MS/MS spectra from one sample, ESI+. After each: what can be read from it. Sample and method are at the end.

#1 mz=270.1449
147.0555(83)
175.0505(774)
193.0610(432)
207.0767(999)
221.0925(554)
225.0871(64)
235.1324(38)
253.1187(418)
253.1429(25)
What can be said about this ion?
Ion C12H20N3O4+, likely [M+NH4]+ of C12H16N2O4; structure open. Likely class: Benzene and substituted derivatives. Retention time: 422 s.
Structure candidates for C12H16N2O4 [M+NH4]+, most likely first: methyl N-[3-(ethoxycarbonylamino)-4-methylphenyl]carbamate, CCOC(=O)Nc1cc(NC(=O)OC)ccc1C: 0.12; not listed: 0.88
Peak formulas, by exact mass: m/z 147.0555 C8H7N2O+; m/z 175.0505 C9H7N2O2+ (loss of C3H13NO2); m/z 193.0610 C9H9N2O3+ (loss of C3H11NO); m/z 207.0767 C10H11N2O3+ (loss of C2H9NO); m/z 221.0925 C11H13N2O3+ (loss of CH7NO); m/z 225.0871 C10H13N2O4+ (loss of C2H7N); m/z 253.1187 C12H17N2O4+ (loss of NH3)

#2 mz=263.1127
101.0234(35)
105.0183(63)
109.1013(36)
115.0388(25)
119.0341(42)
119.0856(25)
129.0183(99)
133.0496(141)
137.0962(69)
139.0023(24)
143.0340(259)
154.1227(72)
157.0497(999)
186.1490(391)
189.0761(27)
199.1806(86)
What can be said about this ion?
Ion C11H19O7+, likely [M+H]+ of C11H18O7; structure open. Likely class: Carboxylic acids and derivatives. Retention time: 356 s.
Peak formulas, by exact mass: m/z 105.0183 C3H5O4+; m/z 119.0341 C4H7O4+; m/z 129.0183 C5H5O4+; m/z 133.0496 C5H9O4+; m/z 137.0962 C9H13O+; m/z 143.0340 C6H7O4+; m/z 157.0497 C7H9O4+

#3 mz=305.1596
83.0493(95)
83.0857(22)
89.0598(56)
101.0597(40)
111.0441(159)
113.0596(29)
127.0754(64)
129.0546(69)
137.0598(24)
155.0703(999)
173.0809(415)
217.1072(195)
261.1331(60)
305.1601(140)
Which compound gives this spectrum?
The ion is C14H25O7+. Retention time: 334 s.
Peak formulas, by exact mass: m/z 83.0493 C5H7O+; m/z 89.0598 C4H9O2+; m/z 111.0441 C6H7O2+; m/z 127.0754 C7H11O2+; m/z 129.0546 C6H9O3+; m/z 155.0703 C8H11O3+; m/z 173.0809 C8H13O4+; m/z 217.1072 C10H17O5+ (loss of C4H8O2); m/z 261.1331 C12H21O6+ (loss of C2H4O); m/z 305.1601 C14H25O7+ (precursor)

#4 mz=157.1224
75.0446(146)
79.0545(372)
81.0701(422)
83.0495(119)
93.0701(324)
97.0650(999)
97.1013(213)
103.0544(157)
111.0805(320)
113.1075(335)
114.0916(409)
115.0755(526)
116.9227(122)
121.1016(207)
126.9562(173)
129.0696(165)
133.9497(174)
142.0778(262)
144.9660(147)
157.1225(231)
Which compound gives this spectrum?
Ion C9H17O2+, likely [M+H]+ of C9H16O2; structure open. Retention time: 385 s.
Peak formulas, by exact mass: m/z 75.0446 C3H7O2+ (loss of C6H10); m/z 79.0545 C6H7+ (loss of C3H10O2); m/z 81.0701 C6H9+ (loss of C3H8O2); m/z 83.0495 C5H7O+ (loss of C4H10O); m/z 93.0701 C7H9+ (loss of C2H8O2); m/z 97.0650 C6H9O+ (loss of C3H8O); m/z 97.1013 C7H13+ (loss of C2H4O2); m/z 111.0805 C7H11O+ (loss of C2H6O); m/z 115.0755 C6H11O2+ (loss of C3H6); m/z 121.1016 C9H13+ (loss of 2 H2O); m/z 157.1225 C9H17O2+ (precursor)

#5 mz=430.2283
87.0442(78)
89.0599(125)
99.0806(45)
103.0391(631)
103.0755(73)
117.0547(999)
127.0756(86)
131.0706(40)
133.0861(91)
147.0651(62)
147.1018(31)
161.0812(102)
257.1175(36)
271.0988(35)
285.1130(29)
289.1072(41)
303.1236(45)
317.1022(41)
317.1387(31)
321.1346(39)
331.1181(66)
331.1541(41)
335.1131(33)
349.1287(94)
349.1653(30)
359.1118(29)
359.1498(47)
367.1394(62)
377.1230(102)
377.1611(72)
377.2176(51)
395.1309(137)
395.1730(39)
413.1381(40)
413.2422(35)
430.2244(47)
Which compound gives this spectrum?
Ion C17H36NO11+, likely [M+NH4]+ of C17H32O11; structure open. Likely class: Carboxylic acids and derivatives. Retention time: 272 s.
Structure candidates for C17H32O11 [M+NH4]+, most likely first: COC(=O)COCCOCCOCCOCCOCCOCCOCC(=O)O: 0.44; not listed: 0.56
Peak formulas, by exact mass: m/z 87.0442 C4H7O2+; m/z 89.0599 C4H9O2+; m/z 99.0806 C6H11O+; m/z 103.0391 C4H7O3+; m/z 103.0755 C5H11O2+; m/z 117.0547 C5H9O3+; m/z 127.0756 C7H11O2+; m/z 133.0861 C6H13O3+; m/z 147.0651 C6H11O4+; m/z 161.0812 C7H13O4+; m/z 430.2244 C17H36NO11+ (precursor)

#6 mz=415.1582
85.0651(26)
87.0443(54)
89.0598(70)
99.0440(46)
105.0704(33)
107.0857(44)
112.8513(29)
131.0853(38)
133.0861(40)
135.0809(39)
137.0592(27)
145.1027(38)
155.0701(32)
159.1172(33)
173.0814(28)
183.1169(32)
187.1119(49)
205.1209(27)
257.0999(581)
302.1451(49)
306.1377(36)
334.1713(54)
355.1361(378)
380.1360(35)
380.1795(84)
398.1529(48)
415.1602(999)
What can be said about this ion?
Ion C17H28NaO10+, likely [M+Na]+ of C17H28O10; structure open. Another ion of the same compound would help confirm this. Retention time: 378 s.
Peak formulas, by exact mass: m/z 85.0651 C5H9O+; m/z 87.0443 C4H7O2+; m/z 89.0598 C4H9O2+; m/z 99.0440 C5H7O2+; m/z 105.0704 C8H9+; m/z 107.0857 C8H11+; m/z 131.0853 C10H11+; m/z 133.0861 C6H13O3+; m/z 135.0809 C9H11O+; m/z 137.0592 C8H9O2+; m/z 155.0701 C8H11O3+; m/z 159.1172 C12H15+; m/z 173.0814 C8H13O4+; m/z 183.1169 C14H15+; m/z 187.1119 C13H15O+; m/z 205.1209 C11H18NaO2+; m/z 257.0999 C10H18NaO6+; m/z 355.1361 C15H24NaO8+ (loss of C2H4O2); m/z 415.1602 C17H28NaO10+ (precursor)

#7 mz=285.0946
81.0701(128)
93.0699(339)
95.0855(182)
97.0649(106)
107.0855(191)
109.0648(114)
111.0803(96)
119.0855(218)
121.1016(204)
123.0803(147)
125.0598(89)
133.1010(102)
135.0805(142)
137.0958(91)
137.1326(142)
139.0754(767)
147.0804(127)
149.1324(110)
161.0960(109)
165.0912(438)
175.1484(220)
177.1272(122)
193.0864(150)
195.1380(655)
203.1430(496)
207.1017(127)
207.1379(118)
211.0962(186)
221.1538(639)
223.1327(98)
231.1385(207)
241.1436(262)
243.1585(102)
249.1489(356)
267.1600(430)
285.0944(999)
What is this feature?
Ion C11H18NaO7+, likely [M+Na]+ of C11H18O7; structure open. Likely class: Carboxylic acids and derivatives. Another ion of the same compound would help confirm this. Retention time: 356 s.
Peak formulas, by exact mass: m/z 81.0701 C6H9+; m/z 93.0699 C7H9+; m/z 95.0855 C7H11+; m/z 97.0649 C6H9O+; m/z 107.0855 C8H11+; m/z 109.0648 C7H9O+; m/z 111.0803 C7H11O+; m/z 119.0855 C9H11+; m/z 121.1016 C9H13+; m/z 123.0803 C8H11O+; m/z 125.0598 C7H9O2+; m/z 133.1010 C10H13+; m/z 135.0805 C9H11O+; m/z 137.0958 C9H13O+; m/z 139.0754 C8H11O2+; m/z 147.0804 C10H11O+; m/z 165.0912 C10H13O2+; m/z 193.0864 C11H13O3+ (loss of H5NaO4); m/z 211.0962 C11H15O4+ (loss of H3NaO3); m/z 285.0944 C11H18NaO7+ (precursor)

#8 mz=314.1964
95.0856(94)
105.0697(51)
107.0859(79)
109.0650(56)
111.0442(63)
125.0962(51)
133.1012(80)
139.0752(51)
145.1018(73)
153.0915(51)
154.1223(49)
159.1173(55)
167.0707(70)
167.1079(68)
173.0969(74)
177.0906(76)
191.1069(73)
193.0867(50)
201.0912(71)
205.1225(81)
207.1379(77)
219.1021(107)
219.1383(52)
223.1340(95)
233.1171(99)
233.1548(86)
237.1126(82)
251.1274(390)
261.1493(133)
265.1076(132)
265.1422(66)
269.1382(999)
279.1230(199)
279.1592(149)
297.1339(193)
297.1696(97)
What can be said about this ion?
Ion C16H28NO5+, likely [M+NH4]+ of C16H24O5; structure open. Retention time: 383 s.
Peak formulas, by exact mass: m/z 95.0856 C7H11+; m/z 105.0697 C8H9+; m/z 107.0859 C8H11+; m/z 109.0650 C7H9O+; m/z 111.0442 C6H7O2+; m/z 125.0962 C8H13O+; m/z 133.1012 C10H13+; m/z 139.0752 C8H11O2+; m/z 145.1018 C11H13+; m/z 153.0915 C9H13O2+; m/z 154.1223 C9H16NO+; m/z 159.1173 C12H15+; m/z 167.0707 C9H11O3+; m/z 201.0912 C13H13O2+; m/z 205.1225 C13H17O2+; m/z 207.1379 C13H19O2+; m/z 219.1021 C13H15O3+ (loss of C3H13NO2); m/z 219.1383 C14H19O2+ (loss of C2H9NO3); m/z 223.1340 C13H19O3+ (loss of C3H9NO2); m/z 233.1171 C14H17O3+ (loss of C2H11NO2); m/z 233.1548 C15H21O2+ (loss of CH7NO3); m/z 237.1126 C13H17O4+ (loss of C3H11NO); m/z 251.1274 C14H19O4+ (loss of C2H9NO); m/z 261.1493 C16H21O3+ (loss of 2 H2O + NH3); m/z 269.1382 C14H21O5+ (loss of C2H7N); m/z 279.1592 C16H23O4+ (loss of H2O + NH3); m/z 297.1696 C16H25O5+ (loss of NH3)

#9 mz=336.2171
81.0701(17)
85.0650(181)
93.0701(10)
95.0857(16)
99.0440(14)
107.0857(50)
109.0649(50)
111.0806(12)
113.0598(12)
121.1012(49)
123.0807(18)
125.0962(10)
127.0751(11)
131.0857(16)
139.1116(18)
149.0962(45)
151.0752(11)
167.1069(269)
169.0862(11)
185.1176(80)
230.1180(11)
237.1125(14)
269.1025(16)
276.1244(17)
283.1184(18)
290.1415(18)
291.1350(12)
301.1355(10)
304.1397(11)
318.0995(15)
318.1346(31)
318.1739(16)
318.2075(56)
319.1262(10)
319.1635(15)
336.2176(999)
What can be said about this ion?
Best ion formula, uncertain: C19H30NO4+. Retention time: 261 s.
Peak formulas, by exact mass: m/z 81.0701 C6H9+; m/z 85.0650 C5H9O+; m/z 95.0857 C7H11+; m/z 99.0440 C5H7O2+; m/z 107.0857 C8H11+; m/z 109.0649 C7H9O+; m/z 111.0806 C7H11O+; m/z 113.0598 C6H9O2+; m/z 121.1012 C9H13+; m/z 123.0807 C8H11O+; m/z 131.0857 C10H11+; m/z 139.1116 C9H15O+; m/z 149.0962 C10H13O+; m/z 151.0752 C9H11O2+; m/z 167.1069 C10H15O2+; m/z 185.1176 C10H17O3+; m/z 237.1125 C13H17O4+ (loss of C6H13N); m/z 318.2075 C19H28NO3+ (loss of H2O); m/z 336.2176 C19H30NO4+ (precursor)

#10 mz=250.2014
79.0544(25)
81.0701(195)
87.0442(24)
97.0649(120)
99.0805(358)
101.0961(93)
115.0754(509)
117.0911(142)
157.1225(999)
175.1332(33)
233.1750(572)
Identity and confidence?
Ion C12H28NO4+, likely [M+NH4]+ of C12H24O4; structure open. Retention time: 384 s.
Peak formulas, by exact mass: m/z 81.0701 C6H9+; m/z 97.0649 C6H9O+; m/z 99.0805 C6H11O+; m/z 101.0961 C6H13O+; m/z 115.0754 C6H11O2+; m/z 117.0911 C6H13O2+; m/z 157.1225 C9H17O2+ (loss of C3H11NO2); m/z 233.1750 C12H25O4+ (loss of NH3)

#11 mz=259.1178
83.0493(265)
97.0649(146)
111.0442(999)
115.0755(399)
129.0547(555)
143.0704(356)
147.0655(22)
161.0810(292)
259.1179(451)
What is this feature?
The ion is C12H19O6+. Retention time: 329 s.
Peak formulas, by exact mass: m/z 83.0493 C5H7O+; m/z 97.0649 C6H9O+; m/z 111.0442 C6H7O2+; m/z 115.0755 C6H11O2+; m/z 129.0547 C6H9O3+; m/z 143.0704 C7H11O3+; m/z 161.0810 C7H13O4+ (loss of C5H6O2); m/z 259.1179 C12H19O6+ (precursor)

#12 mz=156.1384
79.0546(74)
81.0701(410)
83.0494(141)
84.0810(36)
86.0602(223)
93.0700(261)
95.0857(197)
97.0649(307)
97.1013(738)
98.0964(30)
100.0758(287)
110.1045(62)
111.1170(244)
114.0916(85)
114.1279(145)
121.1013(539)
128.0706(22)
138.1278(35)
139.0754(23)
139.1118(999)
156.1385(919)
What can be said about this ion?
The ion is C9H18NO+. Retention time: 255 s.
Peak formulas, by exact mass: m/z 79.0546 C6H7+ (loss of C3H11NO); m/z 81.0701 C6H9+ (loss of C3H9NO); m/z 83.0494 C5H7O+ (loss of C4H11N); m/z 86.0602 C4H8NO+ (loss of C5H10); m/z 93.0700 C7H9+ (loss of C2H9NO); m/z 95.0857 C7H11+ (loss of C2H7NO); m/z 97.0649 C6H9O+ (loss of C3H9N); m/z 97.1013 C7H13+ (loss of C2H5NO); m/z 100.0758 C5H10NO+ (loss of C4H8); m/z 111.1170 C8H15+ (loss of CH3NO); m/z 114.0916 C6H12NO+ (loss of C3H6); m/z 114.1279 C7H16N+ (loss of C2H2O); m/z 121.1013 C9H13+ (loss of H2O + NH3); m/z 139.1118 C9H15O+ (loss of NH3); m/z 156.1385 C9H18NO+ (precursor)

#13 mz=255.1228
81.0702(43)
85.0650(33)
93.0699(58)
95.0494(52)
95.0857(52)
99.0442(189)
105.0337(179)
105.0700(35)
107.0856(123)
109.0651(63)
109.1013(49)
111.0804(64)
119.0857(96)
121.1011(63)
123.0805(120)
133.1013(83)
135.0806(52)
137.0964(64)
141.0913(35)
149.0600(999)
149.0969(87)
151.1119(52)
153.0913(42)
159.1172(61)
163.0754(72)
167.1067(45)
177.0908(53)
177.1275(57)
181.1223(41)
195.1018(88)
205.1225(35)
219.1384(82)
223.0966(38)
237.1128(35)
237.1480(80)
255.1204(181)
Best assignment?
Ion C13H19O5+, likely [M+H]+ of C13H18O5; structure open. Likely class: Benzene and substituted derivatives. Retention time: 370 s.
Structure candidates for C13H18O5 [M+H]+, most likely first: 2-[2-(2-hydroxyethoxy)ethoxy]ethyl benzoate, O=C(OCCOCCOCCO)c1ccccc1: 0.11; not listed: 0.89
Peak formulas, by exact mass: m/z 81.0702 C6H9+; m/z 93.0699 C7H9+; m/z 95.0494 C6H7O+; m/z 95.0857 C7H11+; m/z 99.0442 C5H7O2+; m/z 105.0337 C7H5O+; m/z 107.0856 C8H11+; m/z 109.0651 C7H9O+; m/z 109.1013 C8H13+; m/z 111.0804 C7H11O+; m/z 119.0857 C9H11+; m/z 121.1011 C9H13+; m/z 123.0805 C8H11O+; m/z 133.1013 C10H13+; m/z 135.0806 C9H11O+; m/z 137.0964 C9H13O+; m/z 149.0600 C9H9O2+; m/z 149.0969 C10H13O+; m/z 151.1119 C10H15O+; m/z 153.0913 C9H13O2+; m/z 159.1172 C12H15+ (loss of CH4O5); m/z 163.0754 C10H11O2+ (loss of C3H8O3); m/z 167.1067 C10H15O2+ (loss of C3H4O3); m/z 177.0908 C11H13O2+ (loss of C2H6O3); m/z 177.1275 C12H17O+ (loss of CH2O4); m/z 181.1223 C11H17O2+ (loss of C2H2O3); m/z 195.1018 C11H15O3+ (loss of C2H4O2); m/z 255.1204 C13H19O5+ (precursor)

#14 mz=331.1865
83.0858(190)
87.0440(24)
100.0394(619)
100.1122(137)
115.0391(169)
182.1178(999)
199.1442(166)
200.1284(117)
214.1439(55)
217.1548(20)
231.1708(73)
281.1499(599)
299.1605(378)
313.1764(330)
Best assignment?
Ion C15H27N2O6+, likely [M+H]+ of C15H26N2O6; structure open. Retention time: 247 s.
Peak formulas, by exact mass: m/z 83.0858 C6H11+; m/z 100.0394 C4H6NO2+; m/z 100.1122 C6H14N+; m/z 115.0391 C5H7O3+; m/z 182.1178 C10H16NO2+; m/z 199.1442 C10H19N2O2+; m/z 200.1284 C10H18NO3+; m/z 214.1439 C11H20NO3+; m/z 231.1708 C11H23N2O3+; m/z 281.1499 C14H21N2O4+ (loss of CH6O2); m/z 299.1605 C14H23N2O5+ (loss of CH4O); m/z 313.1764 C15H25N2O5+ (loss of H2O)

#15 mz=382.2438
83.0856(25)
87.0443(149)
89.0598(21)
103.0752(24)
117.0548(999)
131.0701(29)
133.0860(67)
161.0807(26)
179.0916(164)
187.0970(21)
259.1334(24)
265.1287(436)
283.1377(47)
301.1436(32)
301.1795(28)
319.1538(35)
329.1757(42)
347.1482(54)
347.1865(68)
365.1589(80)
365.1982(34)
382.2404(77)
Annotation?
Ion C17H36NO8+, likely [M+NH4]+ of C17H32O8; structure open. Likely class: Carboxylic acids and derivatives. Retention time: 417 s.
Peak formulas, by exact mass: m/z 87.0443 C4H7O2+; m/z 117.0548 C5H9O3+; m/z 133.0860 C6H13O3+; m/z 179.0916 C7H15O5+; m/z 265.1287 C11H21O7+; m/z 382.2404 C17H36NO8+ (precursor)

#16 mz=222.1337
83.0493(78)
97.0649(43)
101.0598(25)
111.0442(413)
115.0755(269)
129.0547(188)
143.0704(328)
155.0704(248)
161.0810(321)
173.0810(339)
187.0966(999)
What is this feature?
The ion is C9H20NO5+. Retention time: 267 s.
Peak formulas, by exact mass: m/z 83.0493 C5H7O+; m/z 97.0649 C6H9O+; m/z 111.0442 C6H7O2+; m/z 115.0755 C6H11O2+; m/z 129.0547 C6H9O3+ (loss of C3H11NO2); m/z 143.0704 C7H11O3+ (loss of C2H9NO2); m/z 155.0704 C8H11O3+ (loss of CH9NO2); m/z 161.0810 C7H13O4+ (loss of C2H7NO); m/z 173.0810 C8H13O4+ (loss of CH7NO); m/z 187.0966 C9H15O4+ (loss of H2O + NH3)

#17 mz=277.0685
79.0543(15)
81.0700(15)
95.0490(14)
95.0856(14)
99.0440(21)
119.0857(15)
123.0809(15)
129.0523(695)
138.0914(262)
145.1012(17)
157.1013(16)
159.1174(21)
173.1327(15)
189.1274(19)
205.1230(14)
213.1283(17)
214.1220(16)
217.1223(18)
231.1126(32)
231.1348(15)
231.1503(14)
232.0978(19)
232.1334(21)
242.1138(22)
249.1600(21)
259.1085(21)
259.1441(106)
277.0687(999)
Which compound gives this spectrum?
Ion C12H14NaO6+, likely [M+Na]+ of C12H14O6; structure open. Likely class: Benzene and substituted derivatives. Retention time: 277 s.
Structure candidates for C12H14O6 [M+Na]+, most likely first: 2-[2-(2-hydroxyethoxy)ethoxycarbonyl]benzoic acid, O=C(O)c1ccccc1C(=O)OCCOCCO: 0.18; not listed: 0.82
Peak formulas, by exact mass: m/z 129.0523 C4H10NaO3+; m/z 277.0687 C12H14NaO6+ (precursor)

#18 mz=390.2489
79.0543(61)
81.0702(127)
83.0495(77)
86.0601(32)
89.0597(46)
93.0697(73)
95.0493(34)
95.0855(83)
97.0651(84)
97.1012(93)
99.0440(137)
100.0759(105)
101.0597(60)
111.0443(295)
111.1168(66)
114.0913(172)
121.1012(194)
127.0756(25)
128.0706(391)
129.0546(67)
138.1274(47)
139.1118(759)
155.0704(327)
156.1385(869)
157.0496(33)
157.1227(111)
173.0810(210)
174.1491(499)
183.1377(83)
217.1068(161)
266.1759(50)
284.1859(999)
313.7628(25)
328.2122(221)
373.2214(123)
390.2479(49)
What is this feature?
The ion is C19H36NO7+. Likely class: Fatty Acyls. Retention time: 418 s.
Peak formulas, by exact mass: m/z 79.0543 C6H7+; m/z 81.0702 C6H9+; m/z 83.0495 C5H7O+; m/z 89.0597 C4H9O2+; m/z 93.0697 C7H9+; m/z 95.0855 C7H11+; m/z 97.0651 C6H9O+; m/z 97.1012 C7H13+; m/z 99.0440 C5H7O2+; m/z 100.0759 C5H10NO+; m/z 101.0597 C5H9O2+; m/z 111.0443 C6H7O2+; m/z 111.1168 C8H15+; m/z 114.0913 C6H12NO+; m/z 121.1012 C9H13+; m/z 128.0706 C6H10NO2+; m/z 129.0546 C6H9O3+; m/z 138.1274 C9H16N+; m/z 139.1118 C9H15O+; m/z 155.0704 C8H11O3+; m/z 156.1385 C9H18NO+; m/z 157.1227 C9H17O2+; m/z 173.0810 C8H13O4+; m/z 174.1491 C9H20NO2+; m/z 183.1377 C11H19O2+; m/z 217.1068 C10H17O5+; m/z 284.1859 C15H26NO4+; m/z 328.2122 C17H30NO5+ (loss of C2H6O2); m/z 373.2214 C19H33O7+ (loss of NH3); m/z 390.2479 C19H36NO7+ (precursor)

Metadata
Source given for the study: environmental samples
Instrument: Q Exactive
Material: reef water dissolved organic matter
Setting: coral reef
Dataset: Moorea2021 Diel PearlJam Recharge
MassIVE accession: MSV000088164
